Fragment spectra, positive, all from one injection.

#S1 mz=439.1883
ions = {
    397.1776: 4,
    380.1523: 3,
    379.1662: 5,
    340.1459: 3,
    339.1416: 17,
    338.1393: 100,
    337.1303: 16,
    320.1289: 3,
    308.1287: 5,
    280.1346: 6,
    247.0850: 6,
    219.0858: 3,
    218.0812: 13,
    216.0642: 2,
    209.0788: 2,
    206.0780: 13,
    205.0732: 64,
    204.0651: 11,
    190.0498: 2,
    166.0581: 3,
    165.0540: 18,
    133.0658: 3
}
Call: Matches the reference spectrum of Brasiliamide A. Formula C24H26N2O6, ion [M+H]+, structure COc1cc(CC(=CNC(C)=O)N(CC(=O)Cc2ccccc2)C(C)=O)cc2c1OCO2. Isomers are not excluded. Class: Organoheterocyclic compounds > Benzodioxoles. Observed at 4.2 min.
Fragment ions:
m/z 133.0658 C9H9O+
m/z 165.0540 C9H9O3+
m/z 190.0498 C10H8NO3+
m/z 204.0651 C11H10NO3+
m/z 216.0642 C12H10NO3+
m/z 218.0812 C12H12NO3+
m/z 247.0850 C16H11N2O+
m/z 280.1346 C18H18NO2+
m/z 308.1287 C19H18NO3+
m/z 320.1289 C20H18NO3+
m/z 338.1393 C20H20NO4+
m/z 379.1662 C22H23N2O4+ (loss of C2H4O2)
m/z 397.1776 C22H25N2O5+ (loss of C2H2O)

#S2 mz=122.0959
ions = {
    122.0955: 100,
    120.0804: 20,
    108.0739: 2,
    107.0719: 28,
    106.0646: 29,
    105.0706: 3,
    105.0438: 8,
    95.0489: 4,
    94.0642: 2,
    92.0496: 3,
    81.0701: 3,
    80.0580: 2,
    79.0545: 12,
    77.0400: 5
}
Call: Level 3: related to the [M+H]+ ion of 3,5-Dimethylpyridine, Cc1cncc(C)c1, with +CH2 (+14.0157 Da). So [M+H]+ of C8H11N. Suggests one more CH2 (methylated form or homolog). The link is tentative. Observed at 7.0 min.
Fragment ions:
m/z 79.0545 C6H7+ (loss of C2H5N)
m/z 81.0701 C6H9+ (loss of C2H3N)
m/z 92.0496 C6H6N+ (loss of C2H6)
m/z 94.0642 C6H8N+ (loss of C2H4)
m/z 105.0706 C8H9+ (loss of NH3)
m/z 106.0646 C7H8N+ (loss of CH4)
m/z 122.0955 C8H12N+ precursor

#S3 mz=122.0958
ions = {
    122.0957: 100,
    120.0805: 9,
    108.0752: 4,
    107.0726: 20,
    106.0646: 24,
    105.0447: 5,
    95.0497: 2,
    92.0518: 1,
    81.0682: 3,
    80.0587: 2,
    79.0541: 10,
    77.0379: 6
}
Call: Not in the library, but it fragments like 3,5-Dimethylpyridine (Cc1cncc(C)c1) offset by +14.0157 = +CH2. Ion C8H12N+, neutral C8H11N. Most simply one more CH2 (methylated form or homolog), position undetermined. The link is tentative. Observed at 7.0 min.
Fragment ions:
m/z 77.0379 C6H5+ (loss of C2H7N)
m/z 79.0541 C6H7+ (loss of C2H5N)
m/z 106.0646 C7H8N+ (loss of CH4)
m/z 122.0957 C8H12N+ precursor

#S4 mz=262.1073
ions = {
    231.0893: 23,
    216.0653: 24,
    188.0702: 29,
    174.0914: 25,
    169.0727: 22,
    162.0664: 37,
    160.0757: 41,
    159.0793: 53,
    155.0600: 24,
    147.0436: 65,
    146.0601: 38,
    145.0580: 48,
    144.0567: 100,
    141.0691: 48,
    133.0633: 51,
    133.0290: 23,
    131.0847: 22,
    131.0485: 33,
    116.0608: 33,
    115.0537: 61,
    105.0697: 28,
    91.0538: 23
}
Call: Ion C14H16NO4+, likely [M+H]+ of C14H15NO4; structure open. (p = 0.93). Observed at 2.9 min.
Fragment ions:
m/z 91.0538 C7H7+
m/z 105.0697 C8H9+
m/z 115.0537 C9H7+
m/z 131.0485 C9H7O+
m/z 131.0847 C10H11+
m/z 133.0290 C8H5O2+
m/z 133.0633 C9H9O+
m/z 141.0691 C11H9+
m/z 146.0601 C9H8NO+
m/z 147.0436 C9H7O2+
m/z 159.0793 C11H11O+
m/z 160.0757 C10H10NO+
m/z 174.0914 C11H12NO+ (loss of C3H4O3)
m/z 188.0702 C11H10NO2+ (loss of C3H6O2)
m/z 216.0653 C12H10NO3+ (loss of C2H6O)

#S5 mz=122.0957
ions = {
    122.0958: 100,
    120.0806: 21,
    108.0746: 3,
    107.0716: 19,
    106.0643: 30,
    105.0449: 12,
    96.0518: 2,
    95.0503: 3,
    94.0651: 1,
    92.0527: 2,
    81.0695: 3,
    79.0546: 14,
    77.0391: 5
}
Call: Composition C8H12N+; not identified further. (p = 0.92). Observed at 7.0 min.
Fragment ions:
m/z 77.0391 C6H5+ (loss of C2H7N)
m/z 79.0546 C6H7+ (loss of C2H5N)
m/z 81.0695 C6H9+ (loss of C2H3N)
m/z 94.0651 C6H8N+ (loss of C2H4)
m/z 106.0643 C7H8N+ (loss of CH4)
m/z 122.0958 C8H12N+ precursor

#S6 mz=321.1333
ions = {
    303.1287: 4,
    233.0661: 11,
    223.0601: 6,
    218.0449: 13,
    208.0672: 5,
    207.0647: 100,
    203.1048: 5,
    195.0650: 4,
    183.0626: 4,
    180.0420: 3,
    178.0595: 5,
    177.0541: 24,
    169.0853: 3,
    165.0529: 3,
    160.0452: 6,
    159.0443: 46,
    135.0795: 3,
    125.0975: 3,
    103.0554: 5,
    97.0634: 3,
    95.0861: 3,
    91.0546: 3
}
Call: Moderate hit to mycophenolic acid, COc1c(C)c2c(c(O)c1CC=C(C)CCC(=O)O)C(=O)OC2; C17H20O6 as [M+H]+. The formula is firmer than the structure. (Organoheterocyclic compounds / Isocoumarans). Observed at 4.0 min.
Fragment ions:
m/z 135.0795 C9H11O+
m/z 159.0443 C10H7O2+
m/z 177.0541 C10H9O3+
m/z 195.0650 C10H11O4+
m/z 207.0647 C11H11O4+

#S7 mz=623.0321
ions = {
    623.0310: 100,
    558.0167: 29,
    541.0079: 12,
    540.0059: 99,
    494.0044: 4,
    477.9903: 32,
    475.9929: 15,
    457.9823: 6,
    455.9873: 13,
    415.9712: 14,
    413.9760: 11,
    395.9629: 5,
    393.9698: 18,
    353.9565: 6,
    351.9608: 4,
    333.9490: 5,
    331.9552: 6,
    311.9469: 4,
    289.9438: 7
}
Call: No annotation. Observed at 4.2 min.

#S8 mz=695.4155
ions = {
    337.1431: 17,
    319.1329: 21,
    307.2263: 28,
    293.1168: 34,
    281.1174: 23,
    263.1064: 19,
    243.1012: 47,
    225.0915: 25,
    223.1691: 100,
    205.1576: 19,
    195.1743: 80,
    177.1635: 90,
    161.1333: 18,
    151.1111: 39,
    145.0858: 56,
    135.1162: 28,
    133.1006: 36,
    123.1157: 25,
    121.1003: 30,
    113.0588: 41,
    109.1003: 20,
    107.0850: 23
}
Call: Composition C41H59O9+; not identified further. (p = 0.92). Observed at 6.2 min.
Fragment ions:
m/z 107.0850 C8H11+
m/z 109.1003 C8H13+
m/z 113.0588 C6H9O2+
m/z 121.1003 C9H13+
m/z 123.1157 C9H15+
m/z 133.1006 C10H13+
m/z 135.1162 C10H15+
m/z 145.0858 C7H13O3+
m/z 151.1111 C10H15O+
m/z 161.1333 C12H17+
m/z 177.1635 C13H21+
m/z 195.1743 C13H23O+
m/z 205.1576 C14H21O+
m/z 223.1691 C14H23O2+
m/z 225.0915 C15H13O2+
m/z 243.1012 C15H15O3+
m/z 263.1064 C18H15O2+
m/z 281.1174 C18H17O3+
m/z 293.1168 C19H17O3+
m/z 307.2263 C19H31O3+
m/z 319.1329 C21H19O3+
m/z 337.1431 C21H21O4+

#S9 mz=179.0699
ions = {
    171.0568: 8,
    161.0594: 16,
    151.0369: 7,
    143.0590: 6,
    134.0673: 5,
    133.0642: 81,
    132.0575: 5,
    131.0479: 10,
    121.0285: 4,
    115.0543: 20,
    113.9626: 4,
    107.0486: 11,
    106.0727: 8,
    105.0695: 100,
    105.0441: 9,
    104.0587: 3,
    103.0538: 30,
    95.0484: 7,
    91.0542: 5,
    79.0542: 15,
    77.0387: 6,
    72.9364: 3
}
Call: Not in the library, but it fragments like 6-Methylcoumarin (Cc1ccc2oc(=O)ccc2c1) offset by +18.0106 = +H2O. Ion formula C10H11O3+. Most simply water added: a hydrated form, or a less dehydrated ion of the same compound, position undetermined. Treat the relationship as a lead only. Observed at 3.3 min.
Fragment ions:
m/z 77.0387 C6H5+
m/z 79.0542 C6H7+
m/z 91.0542 C7H7+ (loss of C3H4O3)
m/z 95.0484 C6H7O+ (loss of C4H4O2)
m/z 103.0538 C8H7+ (loss of C2H4O3)
m/z 105.0695 C8H9+ (loss of C2H2O3)
m/z 107.0486 C7H7O+ (loss of C3H4O2)
m/z 115.0543 C9H7+ (loss of CH2O2 + H2O)
m/z 131.0479 C9H7O+ (loss of CH4O2)
m/z 133.0642 C9H9O+ (loss of CH2O2)
m/z 161.0594 C10H9O2+ (loss of H2O)

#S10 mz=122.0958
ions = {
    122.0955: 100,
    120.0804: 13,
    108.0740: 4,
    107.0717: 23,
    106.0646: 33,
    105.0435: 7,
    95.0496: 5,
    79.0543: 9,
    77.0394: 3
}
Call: Composition C8H12N+; not identified further. (p = 0.92). Observed at 6.4 min.
Fragment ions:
m/z 77.0394 C6H5+ (loss of C2H7N)
m/z 79.0543 C6H7+ (loss of C2H5N)
m/z 106.0646 C7H8N+ (loss of CH4)
m/z 122.0955 C8H12N+ precursor

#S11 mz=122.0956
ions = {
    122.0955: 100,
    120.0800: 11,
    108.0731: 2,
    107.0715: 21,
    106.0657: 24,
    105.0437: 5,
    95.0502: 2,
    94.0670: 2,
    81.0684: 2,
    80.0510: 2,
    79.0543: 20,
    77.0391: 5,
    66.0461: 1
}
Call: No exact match. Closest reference: 3,5-Dimethylpyridine, Cc1cncc(C)c1 ([M+H]+ 108.0808), shifted by +14.0157 (+CH2). Ion C8H12N+, neutral C8H11N. Reads as one more CH2 (methylated form or homolog). Treat the relationship as a lead only. Observed at 7.1 min.
Fragment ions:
m/z 77.0391 C6H5+ (loss of C2H7N)
m/z 79.0543 C6H7+ (loss of C2H5N)
m/z 81.0684 C6H9+ (loss of C2H3N)
m/z 106.0657 C7H8N+ (loss of CH4)
m/z 122.0955 C8H12N+ precursor

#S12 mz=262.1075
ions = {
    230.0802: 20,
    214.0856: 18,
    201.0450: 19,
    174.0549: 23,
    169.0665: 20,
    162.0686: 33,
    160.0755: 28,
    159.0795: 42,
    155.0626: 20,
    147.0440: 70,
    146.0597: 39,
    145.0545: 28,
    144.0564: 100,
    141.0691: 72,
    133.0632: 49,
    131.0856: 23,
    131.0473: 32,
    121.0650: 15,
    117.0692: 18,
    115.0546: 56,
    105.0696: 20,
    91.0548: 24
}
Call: Ion C14H16NO4+, likely [M+H]+ of C14H15NO4; structure open. (p = 0.92). Observed at 3.4 min.
Fragment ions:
m/z 91.0548 C7H7+
m/z 105.0696 C8H9+
m/z 115.0546 C9H7+
m/z 117.0692 C9H9+
m/z 121.0650 C8H9O+
m/z 131.0856 C10H11+
m/z 133.0632 C9H9O+
m/z 141.0691 C11H9+
m/z 146.0597 C9H8NO+
m/z 147.0440 C9H7O2+
m/z 159.0795 C11H11O+
m/z 160.0755 C10H10NO+
m/z 174.0549 C10H8NO2+ (loss of C4H8O2)
m/z 214.0856 C13H12NO2+ (loss of CH4O2)
m/z 230.0802 C13H12NO3+ (loss of CH4O)

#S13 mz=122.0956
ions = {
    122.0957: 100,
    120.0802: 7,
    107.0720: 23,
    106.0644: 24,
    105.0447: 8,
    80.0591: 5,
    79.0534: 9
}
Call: Ion C8H12N+, likely [M+H]+ of C8H11N; structure open. Class: Pyridines and derivatives. (p = 0.99). Observed at 6.3 min.
Candidates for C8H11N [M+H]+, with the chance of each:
2,4,6-Trimethylpyridine, Cc1cc(C)nc(C)c1 (0.38)
2,3,6-trimethylpyridine, Cc1ccc(C)c(C)n1 (0.04)
none of these (0.58)
Fragment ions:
m/z 79.0534 C6H7+ (loss of C2H5N)
m/z 106.0644 C7H8N+ (loss of CH4)
m/z 122.0957 C8H12N+ precursor

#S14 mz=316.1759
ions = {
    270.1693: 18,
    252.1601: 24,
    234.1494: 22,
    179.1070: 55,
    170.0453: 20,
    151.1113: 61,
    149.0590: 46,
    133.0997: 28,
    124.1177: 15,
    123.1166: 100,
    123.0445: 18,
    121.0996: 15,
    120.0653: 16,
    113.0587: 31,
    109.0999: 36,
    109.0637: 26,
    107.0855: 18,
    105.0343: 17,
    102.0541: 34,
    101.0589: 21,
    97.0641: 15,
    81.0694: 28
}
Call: Ion C15H26NO6+, likely [M+H]+ of C15H25NO6; structure open. Class: Carboxylic acids and derivatives. (p = 0.91). Observed at 3.6 min.
Fragment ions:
m/z 81.0694 C6H9+
m/z 97.0641 C6H9O+
m/z 101.0589 C5H9O2+
m/z 102.0541 C4H8NO2+
m/z 105.0343 C7H5O+
m/z 107.0855 C8H11+
m/z 109.0637 C7H9O+
m/z 109.0999 C8H13+
m/z 113.0587 C6H9O2+
m/z 120.0653 C4H10NO3+
m/z 121.0996 C9H13+
m/z 123.1166 C9H15+
m/z 133.0997 C10H13+
m/z 149.0590 C9H9O2+
m/z 151.1113 C10H15O+
m/z 170.0453 C7H8NO4+
m/z 179.1070 C11H15O2+
m/z 234.1494 C14H20NO2+ (loss of CH6O4)
m/z 252.1601 C14H22NO3+ (loss of CH2O2 + H2O)
m/z 270.1693 C14H24NO4+ (loss of CH2O2)

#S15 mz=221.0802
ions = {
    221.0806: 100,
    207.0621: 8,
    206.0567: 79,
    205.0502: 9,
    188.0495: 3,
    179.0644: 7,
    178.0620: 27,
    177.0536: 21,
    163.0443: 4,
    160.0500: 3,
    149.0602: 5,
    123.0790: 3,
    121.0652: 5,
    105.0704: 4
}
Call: [M+H]+ of C12H12O4. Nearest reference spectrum Eugenitin, COc1cc2oc(C)cc(=O)c2c(O)c1C; the fit is partial, so an isomer is as likely. Alternative with the same formula: 5,7-Dimethoxy-4-methylcoumarin (COc1cc(OC)c2c(C)cc(=O)oc2c1). (Organoheterocyclic compounds / Benzopyrans). Observed at 3.7 min.
Fragment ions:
m/z 149.0602 C9H9O2+ (loss of C3H4O2)
m/z 177.0536 C10H9O3+ (loss of C2H4O)
m/z 205.0502 C11H9O4+ (loss of CH4)
m/z 221.0806 C12H13O4+ precursor

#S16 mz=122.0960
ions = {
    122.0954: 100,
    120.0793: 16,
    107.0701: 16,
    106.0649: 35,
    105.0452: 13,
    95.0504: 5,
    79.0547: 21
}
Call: Ion C8H12N+, likely [M+H]+ of C8H11N; structure open. Class: Pyridines and derivatives. (p = 0.99). Observed at 6.4 min.
Candidates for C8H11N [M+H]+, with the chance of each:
2,4,6-Trimethylpyridine, Cc1cc(C)nc(C)c1 (0.38)
2,3,6-trimethylpyridine, Cc1ccc(C)c(C)n1 (0.04)
none of these (0.58)
Fragment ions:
m/z 79.0547 C6H7+ (loss of C2H5N)
m/z 106.0649 C7H8N+ (loss of CH4)
m/z 122.0954 C8H12N+ precursor

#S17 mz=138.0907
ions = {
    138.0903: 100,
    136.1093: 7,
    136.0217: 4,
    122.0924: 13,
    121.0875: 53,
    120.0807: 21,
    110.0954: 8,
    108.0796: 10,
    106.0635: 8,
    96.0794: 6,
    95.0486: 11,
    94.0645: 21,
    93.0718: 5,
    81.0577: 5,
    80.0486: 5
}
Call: Ion C8H12NO+, likely [M+H]+ of C8H11NO; structure open. (p = 0.88). Observed at 7.1 min.
Fragment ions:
m/z 80.0486 C5H6N+ (loss of C3H6O)
m/z 94.0645 C6H8N+ (loss of C2H4O)
m/z 95.0486 C6H7O+ (loss of C2H5N)
m/z 96.0794 C6H10N+ (loss of C2H2O)
m/z 106.0635 C7H8N+ (loss of CH4O)
m/z 108.0796 C7H10N+ (loss of CH2O)
m/z 110.0954 C7H12N+ (loss of CO)
m/z 120.0807 C8H10N+ (loss of H2O)
m/z 138.0903 C8H12NO+ precursor

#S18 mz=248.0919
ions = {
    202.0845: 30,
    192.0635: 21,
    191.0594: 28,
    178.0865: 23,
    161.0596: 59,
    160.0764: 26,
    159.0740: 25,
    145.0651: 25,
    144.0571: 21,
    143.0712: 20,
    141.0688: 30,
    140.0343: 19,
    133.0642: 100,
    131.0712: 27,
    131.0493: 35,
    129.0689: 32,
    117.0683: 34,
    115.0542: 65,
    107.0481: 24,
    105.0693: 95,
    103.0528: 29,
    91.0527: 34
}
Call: Composition C13H14NO4+; not identified further. (p = 0.98). Observed at 3.2 min.
Fragment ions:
m/z 91.0527 C7H7+
m/z 103.0528 C8H7+
m/z 105.0693 C8H9+
m/z 107.0481 C7H7O+
m/z 115.0542 C9H7+
m/z 117.0683 C9H9+
m/z 129.0689 C10H9+
m/z 131.0493 C9H7O+
m/z 133.0642 C9H9O+
m/z 140.0343 C6H6NO3+
m/z 141.0688 C11H9+
m/z 143.0712 C7H11O3+
m/z 145.0651 C10H9O+
m/z 160.0764 C10H10NO+ (loss of C3H4O3)
m/z 161.0596 C10H9O2+ (loss of C3H5NO2)
m/z 178.0865 C10H12NO2+ (loss of C3H2O2)
m/z 192.0635 C10H10NO3+ (loss of C3H4O)
m/z 202.0845 C12H12NO2+ (loss of CH2O2)

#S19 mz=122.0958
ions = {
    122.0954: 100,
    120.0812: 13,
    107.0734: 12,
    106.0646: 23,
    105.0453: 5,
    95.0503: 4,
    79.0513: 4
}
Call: Ion C8H12N+, likely [M+H]+ of C8H11N; structure open. Class: Pyridines and derivatives. (p = 0.99). Observed at 6.2 min.
Candidates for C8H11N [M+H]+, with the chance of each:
2,4,6-Trimethylpyridine, Cc1cc(C)nc(C)c1 (0.38)
2,3,6-trimethylpyridine, Cc1ccc(C)c(C)n1 (0.04)
none of these (0.58)
Fragment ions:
m/z 106.0646 C7H8N+ (loss of CH4)
m/z 122.0954 C8H12N+ precursor

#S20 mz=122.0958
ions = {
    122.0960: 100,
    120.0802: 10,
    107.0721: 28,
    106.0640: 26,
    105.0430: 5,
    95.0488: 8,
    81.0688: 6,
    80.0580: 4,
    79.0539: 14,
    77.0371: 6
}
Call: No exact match. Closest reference: 3,5-Dimethylpyridine, Cc1cncc(C)c1 ([M+H]+ 108.0808), shifted by +14.0157 (+CH2). So [M+H]+ of C8H11N. Probably one more CH2 (methylated form or homolog); the site is not known. The scaffold is a hypothesis. Observed at 6.2 min.
Fragment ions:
m/z 77.0371 C6H5+ (loss of C2H7N)
m/z 79.0539 C6H7+ (loss of C2H5N)
m/z 81.0688 C6H9+ (loss of C2H3N)
m/z 106.0640 C7H8N+ (loss of CH4)
m/z 122.0960 C8H12N+ precursor

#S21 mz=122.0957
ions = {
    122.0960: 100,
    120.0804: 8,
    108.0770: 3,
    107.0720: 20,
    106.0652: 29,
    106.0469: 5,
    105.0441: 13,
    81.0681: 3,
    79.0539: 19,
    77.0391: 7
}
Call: Composition C8H12N+; not identified further. (p = 0.92). Observed at 6.5 min.
Fragment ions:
m/z 77.0391 C6H5+ (loss of C2H7N)
m/z 79.0539 C6H7+ (loss of C2H5N)
m/z 106.0652 C7H8N+ (loss of CH4)
m/z 122.0960 C8H12N+ precursor

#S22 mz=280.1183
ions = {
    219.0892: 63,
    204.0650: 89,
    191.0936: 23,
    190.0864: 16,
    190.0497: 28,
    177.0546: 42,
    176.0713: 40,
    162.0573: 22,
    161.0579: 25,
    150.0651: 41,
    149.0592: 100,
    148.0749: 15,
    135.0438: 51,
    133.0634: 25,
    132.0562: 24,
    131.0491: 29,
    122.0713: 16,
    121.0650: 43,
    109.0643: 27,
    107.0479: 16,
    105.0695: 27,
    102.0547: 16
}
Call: Composition C14H18NO5+; not identified further. (p = 0.99). Observed at 3.0 min.
Candidates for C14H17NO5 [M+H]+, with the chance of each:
C=C1C(O)C2(C(=O)N1OC)C(=CCC)C=CC(=O)C2O (0.17)
none of these (0.83)
Fragment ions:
m/z 102.0547 C4H8NO2+
m/z 105.0695 C8H9+
m/z 107.0479 C7H7O+
m/z 109.0643 C7H9O+
m/z 121.0650 C8H9O+
m/z 131.0491 C9H7O+
m/z 133.0634 C9H9O+
m/z 135.0438 C8H7O2+
m/z 148.0749 C9H10NO+
m/z 149.0592 C9H9O2+
m/z 176.0713 C10H10NO2+
m/z 177.0546 C10H9O3+
m/z 190.0497 C10H8NO3+ (loss of C4H10O2)
m/z 190.0864 C11H12NO2+ (loss of C3H6O3)
m/z 204.0650 C11H10NO3+ (loss of C3H8O2)

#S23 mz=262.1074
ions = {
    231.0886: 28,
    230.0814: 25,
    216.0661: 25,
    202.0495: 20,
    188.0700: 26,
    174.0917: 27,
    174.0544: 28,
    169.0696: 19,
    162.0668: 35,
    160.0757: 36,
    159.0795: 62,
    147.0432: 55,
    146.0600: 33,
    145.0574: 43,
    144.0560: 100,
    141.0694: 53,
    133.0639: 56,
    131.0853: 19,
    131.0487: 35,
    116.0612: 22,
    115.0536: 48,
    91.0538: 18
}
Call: Ion C14H16NO4+, likely [M+H]+ of C14H15NO4; structure open. (p = 0.93). Observed at 2.9 min.
Fragment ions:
m/z 91.0538 C7H7+
m/z 115.0536 C9H7+
m/z 131.0487 C9H7O+
m/z 131.0853 C10H11+
m/z 133.0639 C9H9O+
m/z 141.0694 C11H9+
m/z 147.0432 C9H7O2+
m/z 159.0795 C11H11O+
m/z 160.0757 C10H10NO+
m/z 174.0544 C10H8NO2+ (loss of C4H8O2)
m/z 174.0917 C11H12NO+ (loss of C3H4O3)
m/z 188.0700 C11H10NO2+ (loss of C3H6O2)
m/z 202.0495 C11H8NO3+ (loss of C3H8O)
m/z 216.0661 C12H10NO3+ (loss of C2H6O)
m/z 230.0814 C13H12NO3+ (loss of CH4O)

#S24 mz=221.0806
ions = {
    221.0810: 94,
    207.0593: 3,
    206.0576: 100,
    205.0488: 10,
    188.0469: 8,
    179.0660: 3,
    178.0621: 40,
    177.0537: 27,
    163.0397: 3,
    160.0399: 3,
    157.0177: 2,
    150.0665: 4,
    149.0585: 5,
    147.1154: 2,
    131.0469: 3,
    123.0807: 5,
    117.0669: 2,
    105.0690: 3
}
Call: Tentative: Eugenitin (C12H12O4, [M+H]+), COc1cc2oc(C)cc(=O)c2c(O)c1C, or a close isomer. Belongs to Benzopyrans. Observed at 4.4 min.
Fragment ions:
m/z 149.0585 C9H9O2+ (loss of C3H4O2)
m/z 177.0537 C10H9O3+ (loss of C2H4O)
m/z 205.0488 C11H9O4+ (loss of CH4)
m/z 221.0810 C12H13O4+ precursor

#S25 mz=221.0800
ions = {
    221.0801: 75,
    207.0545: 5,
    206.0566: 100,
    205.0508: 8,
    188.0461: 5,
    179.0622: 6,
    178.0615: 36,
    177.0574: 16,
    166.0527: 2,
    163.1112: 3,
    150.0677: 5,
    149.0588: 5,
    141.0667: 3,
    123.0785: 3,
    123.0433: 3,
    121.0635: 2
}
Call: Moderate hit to Eugenitin, COc1cc2oc(C)cc(=O)c2c(O)c1C; C12H12O4 as [M+H]+. The formula is firmer than the structure. Compound class: Organoheterocyclic compounds / Benzopyrans. Observed at 3.8 min.
Fragment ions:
m/z 149.0588 C9H9O2+ (loss of C3H4O2)
m/z 221.0801 C12H13O4+ precursor

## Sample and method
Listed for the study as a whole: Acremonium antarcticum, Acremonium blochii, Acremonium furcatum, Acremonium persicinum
Mass spectrometer: impact HD
Preparation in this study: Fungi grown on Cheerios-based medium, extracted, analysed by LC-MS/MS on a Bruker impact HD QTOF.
Medium: Cheerios-based medium
Method: LC-MS/MS, Bruker impact HD
Project: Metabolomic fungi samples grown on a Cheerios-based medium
